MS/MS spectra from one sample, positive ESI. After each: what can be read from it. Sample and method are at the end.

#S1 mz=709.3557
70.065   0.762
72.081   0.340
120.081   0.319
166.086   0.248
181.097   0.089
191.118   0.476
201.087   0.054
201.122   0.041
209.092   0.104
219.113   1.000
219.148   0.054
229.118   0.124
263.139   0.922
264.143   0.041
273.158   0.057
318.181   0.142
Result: Composition C36H49N6O9+; not identified further. Class: Carboxylic acids and derivatives. RT 3.7 min.
Peaks: 70.065: C4H8N+; 72.081: C4H10N+; 120.081: C8H10N+; 166.086: C9H12NO2+; 181.097: C9H13N2O2+; 191.118: C11H15N2O+; 201.087: C8H13N2O4+; 201.122: C9H17N2O3+; 209.092: C10H13N2O3+; 219.113: C12H15N2O2+; 219.148: C13H19N2O+; 229.118: C10H17N2O4+; 263.139: C14H19N2O3+; 318.181: C17H24N3O3+

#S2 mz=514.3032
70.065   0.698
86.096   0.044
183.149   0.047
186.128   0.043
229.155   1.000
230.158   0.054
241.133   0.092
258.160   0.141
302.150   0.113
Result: C27H40N5O5+; most likely C27H39N5O5 as [M+H]+. No structure assigned. RT 3.7 min.
Peaks: 70.065: C4H8N+; 86.096: C5H12N+; 183.149: C10H19N2O+; 186.128: C13H16N+; 229.155: C11H21N2O3+; 241.133: C15H17N2O+; 258.160: C15H20N3O+; 302.150: C16H20N3O3+

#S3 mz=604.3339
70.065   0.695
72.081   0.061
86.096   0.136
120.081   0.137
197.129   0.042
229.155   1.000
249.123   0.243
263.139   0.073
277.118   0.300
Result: Composition C30H46N5O8+; not identified further. Class: Polypeptides. RT 3.8 min.
Peaks: 70.065: C4H8N+; 72.081: C4H10N+; 86.096: C5H12N+; 120.081: C8H10N+; 197.129: C10H17N2O2+; 229.155: C11H21N2O3+; 249.123: C13H17N2O3+; 263.139: C14H19N2O3+; 277.118: C14H17N2O4+

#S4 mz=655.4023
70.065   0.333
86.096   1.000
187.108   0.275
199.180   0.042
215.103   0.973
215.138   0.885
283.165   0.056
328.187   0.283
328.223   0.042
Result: Composition C31H55N6O9+; not identified further. Another ion of the same compound would help confirm this. RT 3.8 min.
Peaks: 70.065: C4H8N+; 86.096: C5H12N+; 187.108: C8H15N2O3+; 199.180: C11H23N2O+; 215.103: C9H15N2O4+; 215.138: C10H19N2O3+; 283.165: C14H23N2O4+; 328.187: C15H26N3O5+; 328.223: C16H30N3O4+

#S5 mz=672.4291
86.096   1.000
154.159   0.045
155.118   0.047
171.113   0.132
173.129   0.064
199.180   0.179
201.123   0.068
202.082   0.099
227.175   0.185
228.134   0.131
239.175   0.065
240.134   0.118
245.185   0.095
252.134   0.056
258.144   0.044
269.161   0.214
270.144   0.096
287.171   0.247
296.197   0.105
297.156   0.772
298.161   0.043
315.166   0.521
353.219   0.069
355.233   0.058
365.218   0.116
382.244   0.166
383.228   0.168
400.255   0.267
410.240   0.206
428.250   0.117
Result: C31H58N7O9+; most likely C31H57N7O9 as [M+H]+. No structure assigned. Class: Carboxylic acids and derivatives. RT 3.8 min.
Peaks: 86.096: C5H12N+; 154.159: C10H20N+; 155.118: C8H15N2O+; 171.113: C8H15N2O2+; 173.129: C8H17N2O2+; 199.180: C11H23N2O+; 201.123: C9H17N2O3+; 202.082: C7H12N3O4+; 227.175: C12H23N2O2+; 228.134: C10H18N3O3+; 239.175: C13H23N2O2+; 240.134: C11H18N3O3+; 245.185: C12H25N2O3+; 252.134: C12H18N3O3+; 258.144: C11H20N3O4+; 269.161: C12H21N4O3+; 287.171: C12H23N4O4+; 296.197: C15H26N3O3+; 297.156: C13H21N4O4+; 353.219: C17H29N4O4+; 365.218: C18H29N4O4+; 400.255: C18H34N5O5+; 428.250: C19H34N5O6+

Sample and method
Source given for the study: Mammalia
Acquired on: Q Exactive
Preparation in this study: Feces (10% w/v in anaerobic PBS-glycerol) extracted overnight in 50% methanol; foods given in vitro pepsin/pancreatin digestion. Acquity UPLC I-Class coupled to Q Exactive Orbitrap, DDA.
Run details: extract: 50% methanol; material: in vitro digested food; method: LC-MS/MS, Q Exactive, DDA
Dataset: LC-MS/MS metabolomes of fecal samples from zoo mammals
Tags: Feces
